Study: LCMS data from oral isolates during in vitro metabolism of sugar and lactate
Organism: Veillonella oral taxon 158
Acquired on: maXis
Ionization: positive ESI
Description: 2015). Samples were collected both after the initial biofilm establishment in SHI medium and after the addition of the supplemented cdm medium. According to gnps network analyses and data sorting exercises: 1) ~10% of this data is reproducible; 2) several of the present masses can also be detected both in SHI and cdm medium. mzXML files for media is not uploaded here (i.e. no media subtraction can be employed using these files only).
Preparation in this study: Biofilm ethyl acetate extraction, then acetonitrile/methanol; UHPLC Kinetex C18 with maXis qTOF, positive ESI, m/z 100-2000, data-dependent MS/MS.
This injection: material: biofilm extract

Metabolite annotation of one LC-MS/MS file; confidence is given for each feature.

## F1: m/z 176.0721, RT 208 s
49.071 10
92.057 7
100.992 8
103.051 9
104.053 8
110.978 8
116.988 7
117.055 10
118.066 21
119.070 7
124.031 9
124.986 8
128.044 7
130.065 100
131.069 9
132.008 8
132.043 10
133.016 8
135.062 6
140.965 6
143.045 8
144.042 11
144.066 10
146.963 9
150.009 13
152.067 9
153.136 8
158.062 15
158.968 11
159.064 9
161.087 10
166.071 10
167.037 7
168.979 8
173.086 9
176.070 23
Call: Likely formula C10H9NO2 ([M+H]+, ion C10H10NO2+).
Annotated peaks: 176.070 C10H10NO2+ precursor; 158.062 C10H8NO+ (H2O lost); 144.042 C9H6NO+ (CH4O lost); 132.043 C8H6NO+ (C2H4O lost); 130.065 C9H8N+ (CH2O2 lost); 118.066 C8H8N+ (C2H2O2 lost)

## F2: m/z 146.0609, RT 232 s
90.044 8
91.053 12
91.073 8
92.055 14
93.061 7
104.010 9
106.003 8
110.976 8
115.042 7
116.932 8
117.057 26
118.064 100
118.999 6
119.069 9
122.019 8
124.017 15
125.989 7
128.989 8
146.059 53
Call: Composition C9H8NO+; not identified further.
Annotated peaks: 146.059 C9H8NO+ precursor; 118.064 C8H8N+ (CO lost); 91.053 C7H7+ (C2HNO lost)

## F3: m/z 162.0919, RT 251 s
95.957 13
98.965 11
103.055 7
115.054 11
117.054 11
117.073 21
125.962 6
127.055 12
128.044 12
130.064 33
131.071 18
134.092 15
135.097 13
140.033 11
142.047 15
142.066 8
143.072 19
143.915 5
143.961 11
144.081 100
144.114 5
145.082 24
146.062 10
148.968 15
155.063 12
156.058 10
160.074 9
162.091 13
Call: Likely formula C10H11NO ([M+H]+, ion C10H12NO+).
Annotated peaks: 162.091 C10H12NO+ precursor; 144.081 C10H10N+ (H2O lost); 130.064 C9H8N+ (CH4O lost); 127.055 C10H7+ (H2O + NH3 lost); 115.054 C9H7+ (CH5NO lost); 103.055 C8H7+ (C2H5NO lost)
Candidates for C10H11NO [M+H]+, with the chance of each: 10% Indole-3-ethanol, OCCc1c[nH]c2ccccc12; 5% Dereplicator Identification - Pediculine, CC1C=C(CO)c2ccncc21; 4% 2-(1H-indol-4-yl)ethanol, OCCc1cccc2[nH]ccc12; 81% none of these

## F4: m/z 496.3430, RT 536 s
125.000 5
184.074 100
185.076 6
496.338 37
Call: Composition C24H51NO7P+; not identified further. Likely class: Glycerophospholipids.
Annotated peaks: 496.338 C24H51NO7P+ precursor; 125.000 C2H6O4P+

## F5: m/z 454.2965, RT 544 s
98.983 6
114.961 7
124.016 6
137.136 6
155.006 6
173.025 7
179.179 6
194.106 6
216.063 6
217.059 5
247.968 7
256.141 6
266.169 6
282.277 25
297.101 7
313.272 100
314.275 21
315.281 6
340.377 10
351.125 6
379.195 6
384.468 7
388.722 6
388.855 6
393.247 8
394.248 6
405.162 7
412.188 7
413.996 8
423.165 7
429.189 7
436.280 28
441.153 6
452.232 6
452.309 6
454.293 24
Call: Level 3: LPE 16:0 | C21H44NO7P | [M+H]+. The spectrum gives chain length, not branching or attachment site.
Annotated peaks: 454.293 C21H45NO7P+ precursor; 436.280 C21H43NO6P+ (H2O lost); 313.272 C19H37O3+; 282.277 C18H36NO+; 179.179 C13H23+; 124.016 C2H7NO3P+; 98.983 H4O4P+

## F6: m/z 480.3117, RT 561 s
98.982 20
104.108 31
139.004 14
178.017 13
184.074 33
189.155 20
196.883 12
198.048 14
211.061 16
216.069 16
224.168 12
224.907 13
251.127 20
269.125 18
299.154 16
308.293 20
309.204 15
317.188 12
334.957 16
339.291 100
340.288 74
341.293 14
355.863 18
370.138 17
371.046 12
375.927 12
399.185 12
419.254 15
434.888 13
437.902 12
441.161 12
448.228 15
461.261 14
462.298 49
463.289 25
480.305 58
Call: Ion formula probably C23H47NO7P+. Likely class: Glycerophospholipids.
Annotated peaks: 480.305 C23H47NO7P+ precursor; 462.298 C23H45NO6P+ (H2O lost); 419.254 C21H40O6P+ (C2H7NO lost); 339.291 C21H39O3+; 317.188 C16H30O4P+; 308.293 C20H38NO+; 251.127 C14H19O4+; 104.108 C5H14NO+

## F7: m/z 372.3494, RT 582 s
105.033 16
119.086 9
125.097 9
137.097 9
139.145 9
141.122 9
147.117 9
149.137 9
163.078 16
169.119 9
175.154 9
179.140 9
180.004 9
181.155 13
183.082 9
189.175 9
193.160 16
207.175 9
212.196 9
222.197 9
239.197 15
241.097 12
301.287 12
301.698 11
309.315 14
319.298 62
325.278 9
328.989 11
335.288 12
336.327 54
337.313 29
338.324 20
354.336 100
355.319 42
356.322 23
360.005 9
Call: Composition C22H46NO3+; not identified further.
Annotated peaks: 355.319 C22H43O3+ (NH3 lost); 354.336 C22H44NO2+ (H2O lost); 337.313 C22H41O2+ (H2O + NH3 lost); 336.327 C22H42NO+ (2 H2O lost); 319.298 C22H39O+ (2 H2O + NH3 lost); 309.315 C21H41O+ (CH5NO2 lost); 301.287 C22H37+ (H9NO3 lost); 193.160 C13H21O+; 147.117 C11H15+; 137.097 C9H13O+; 125.097 C8H13O+; 119.086 C9H11+

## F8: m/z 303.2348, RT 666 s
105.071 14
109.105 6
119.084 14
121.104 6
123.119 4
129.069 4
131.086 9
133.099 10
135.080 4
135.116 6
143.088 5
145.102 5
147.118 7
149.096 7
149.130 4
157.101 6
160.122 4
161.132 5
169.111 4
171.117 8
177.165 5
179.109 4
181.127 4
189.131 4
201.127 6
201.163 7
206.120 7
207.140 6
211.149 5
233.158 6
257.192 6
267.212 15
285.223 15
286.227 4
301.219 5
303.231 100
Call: Composition C20H31O2+; not identified further.
Annotated peaks: 303.231 C20H31O2+ precursor; 285.223 C20H29O+ (H2O lost); 267.212 C20H27+ (2 H2O lost); 257.192 C18H25O+ (C2H6O lost); 201.163 C15H21+; 201.127 C14H17O+; 177.165 C13H21+; 171.117 C13H15+; 161.132 C12H17+; 157.101 C12H13+; 149.096 C10H13O+; 147.118 C11H15+; 145.102 C11H13+; 135.116 C10H15+; 135.080 C9H11O+; 133.099 C10H13+; 131.086 C10H11+; 129.069 C10H9+; 119.084 C9H11+; 105.071 C8H9+

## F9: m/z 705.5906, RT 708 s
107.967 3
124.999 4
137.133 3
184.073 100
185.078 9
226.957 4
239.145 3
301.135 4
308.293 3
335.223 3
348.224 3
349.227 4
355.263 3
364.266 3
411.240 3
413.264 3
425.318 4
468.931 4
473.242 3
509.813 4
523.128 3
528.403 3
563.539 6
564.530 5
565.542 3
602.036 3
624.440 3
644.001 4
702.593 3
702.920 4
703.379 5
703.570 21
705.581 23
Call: sphingomyelin; SM 34:0;O2; C39H81N2O6P; [M+H]+.
Annotated peaks: 705.581 C39H82N2O6P+ precursor; 184.073 C5H15NO4P+

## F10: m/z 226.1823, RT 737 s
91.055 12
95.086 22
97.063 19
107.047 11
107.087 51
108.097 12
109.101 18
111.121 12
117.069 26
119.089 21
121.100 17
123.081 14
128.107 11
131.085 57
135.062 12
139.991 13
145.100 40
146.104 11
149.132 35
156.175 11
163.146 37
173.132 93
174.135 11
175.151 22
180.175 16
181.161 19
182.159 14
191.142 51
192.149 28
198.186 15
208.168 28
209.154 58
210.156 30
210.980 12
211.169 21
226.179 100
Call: Ion formula probably C13H24NO2+.
Annotated peaks: 226.179 C13H24NO2+ precursor; 209.154 C13H21O2+ (NH3 lost); 208.168 C13H22NO+ (H2O lost); 198.186 C12H24NO+ (CO lost); 191.142 C13H19O+ (H2O + NH3 lost); 180.175 C12H22N+ (CH2O2 lost); 173.132 C13H17+ (2 H2O + NH3 lost); 163.146 C12H19+ (CH5NO2 lost); 156.175 C10H22N+ (C3H2O2 lost); 149.132 C11H17+ (C2H7NO2 lost); 145.100 C11H13+ (C2H11NO2 lost); 131.085 C10H11+ (C3H13NO2 lost); 128.107 C7H14NO+ (C6H10O lost); 123.081 C8H11O+; 121.100 C9H13+; 117.069 C9H9+; 109.101 C8H13+; 107.087 C8H11+; 107.047 C7H7O+; 97.063 C6H9O+; 95.086 C7H11+; 91.055 C7H7+

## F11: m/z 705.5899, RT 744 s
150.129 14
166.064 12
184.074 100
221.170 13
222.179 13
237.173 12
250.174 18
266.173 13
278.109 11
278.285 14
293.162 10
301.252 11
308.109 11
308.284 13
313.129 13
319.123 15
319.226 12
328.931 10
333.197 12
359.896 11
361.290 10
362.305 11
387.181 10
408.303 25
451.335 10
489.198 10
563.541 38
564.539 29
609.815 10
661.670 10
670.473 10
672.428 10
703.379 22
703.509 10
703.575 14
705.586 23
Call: SM 34:0;O2, C39H81N2O6P, [M+H]+; sphingomyelin by its class-specific fragments.
Annotated peaks: 705.586 C39H82N2O6P+ precursor; 362.305 C23H40NO2+; 301.252 C21H33O+; 278.285 C19H36N+; 266.173 C15H24NO3+; 150.129 C10H16N+

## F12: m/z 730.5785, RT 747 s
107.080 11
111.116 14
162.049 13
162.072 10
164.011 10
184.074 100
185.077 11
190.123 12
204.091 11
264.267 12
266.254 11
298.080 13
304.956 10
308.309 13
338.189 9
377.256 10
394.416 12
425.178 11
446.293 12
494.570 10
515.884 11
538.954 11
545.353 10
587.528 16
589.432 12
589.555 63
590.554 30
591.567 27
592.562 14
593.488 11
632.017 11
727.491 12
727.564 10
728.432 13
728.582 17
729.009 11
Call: Ion formula probably C41H81NO7P+.
Annotated peaks: 589.555 C39H73O3+; 545.353 C29H54O7P+; 494.570 C34H72N+; 264.267 C18H34N+; 190.123 C12H16NO+; 164.011 C4H7NO4P+; 111.116 C8H15+

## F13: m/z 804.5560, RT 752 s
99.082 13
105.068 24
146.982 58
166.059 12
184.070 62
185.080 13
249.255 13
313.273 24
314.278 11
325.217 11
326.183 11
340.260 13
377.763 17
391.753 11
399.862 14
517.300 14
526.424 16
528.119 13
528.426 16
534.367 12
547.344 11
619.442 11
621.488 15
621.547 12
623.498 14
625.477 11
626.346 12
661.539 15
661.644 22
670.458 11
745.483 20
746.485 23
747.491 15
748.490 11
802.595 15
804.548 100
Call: Composition C44H80NNaO8P+; not identified further. Likely class: Glycerophospholipids. Another ion of the same compound would help confirm this.
Annotated peaks: 804.548 C44H80NNaO8P+ precursor; 748.490 C40H72NNaO8P+ (C4H8 lost); 747.491 C41H73NaO8P+ (C3H7N lost); 745.483 C41H71NaO8P+ (C3H9N lost); 313.273 C19H37O3+; 99.082 C6H11O+

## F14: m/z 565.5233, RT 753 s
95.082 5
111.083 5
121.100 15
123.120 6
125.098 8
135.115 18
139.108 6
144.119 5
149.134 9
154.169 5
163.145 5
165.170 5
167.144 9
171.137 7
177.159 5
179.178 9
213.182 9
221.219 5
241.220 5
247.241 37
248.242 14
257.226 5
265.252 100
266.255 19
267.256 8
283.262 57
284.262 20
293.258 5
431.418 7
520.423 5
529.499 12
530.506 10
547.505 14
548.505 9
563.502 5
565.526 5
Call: Composition C36H69O4+; not identified further.
Annotated peaks: 547.505 C36H67O3+ (H2O lost); 529.499 C36H65O2+ (2 H2O lost); 283.262 C18H35O2+; 265.252 C18H33O+; 257.226 C19H29+; 247.241 C18H31+; 213.182 C13H25O2+; 179.178 C13H23+; 171.137 C10H19O2+; 167.144 C11H19O+; 135.115 C10H15+; 121.100 C9H13+

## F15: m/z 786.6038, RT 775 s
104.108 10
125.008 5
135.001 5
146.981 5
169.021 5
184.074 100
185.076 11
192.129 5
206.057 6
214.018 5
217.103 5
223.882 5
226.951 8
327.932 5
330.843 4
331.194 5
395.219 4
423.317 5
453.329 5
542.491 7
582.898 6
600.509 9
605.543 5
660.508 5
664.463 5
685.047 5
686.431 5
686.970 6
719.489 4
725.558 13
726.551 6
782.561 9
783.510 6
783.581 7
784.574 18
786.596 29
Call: Composition C44H85NO8P+; not identified further. Likely class: Glycerophospholipids.
Annotated peaks: 786.596 C44H85NO8P+ precursor; 600.509 C35H71NO4P+; 542.491 C36H64NO2+; 217.103 C17H13+; 104.108 C5H14NO+

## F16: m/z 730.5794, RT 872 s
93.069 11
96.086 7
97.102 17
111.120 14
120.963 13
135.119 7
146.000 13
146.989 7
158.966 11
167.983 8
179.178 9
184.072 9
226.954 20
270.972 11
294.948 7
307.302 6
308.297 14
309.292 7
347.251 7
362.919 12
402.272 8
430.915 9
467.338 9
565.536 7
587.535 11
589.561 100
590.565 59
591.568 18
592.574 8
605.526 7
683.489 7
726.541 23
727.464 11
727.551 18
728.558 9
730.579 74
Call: Composition C41H81NO7P+; not identified further. Likely class: Glycerophospholipids.
Annotated peaks: 730.579 C41H81NO7P+ precursor; 605.526 C35H74O5P+; 590.565 C35H77NO3P+; 565.536 C40H69O+; 402.272 C21H41NO4P+; 308.297 C20H38NO+; 307.302 C21H39O+; 184.072 C5H15NO4P+; 179.178 C13H23+; 146.000 C4H5NO3P+; 97.102 C7H13+; 93.069 C7H9+
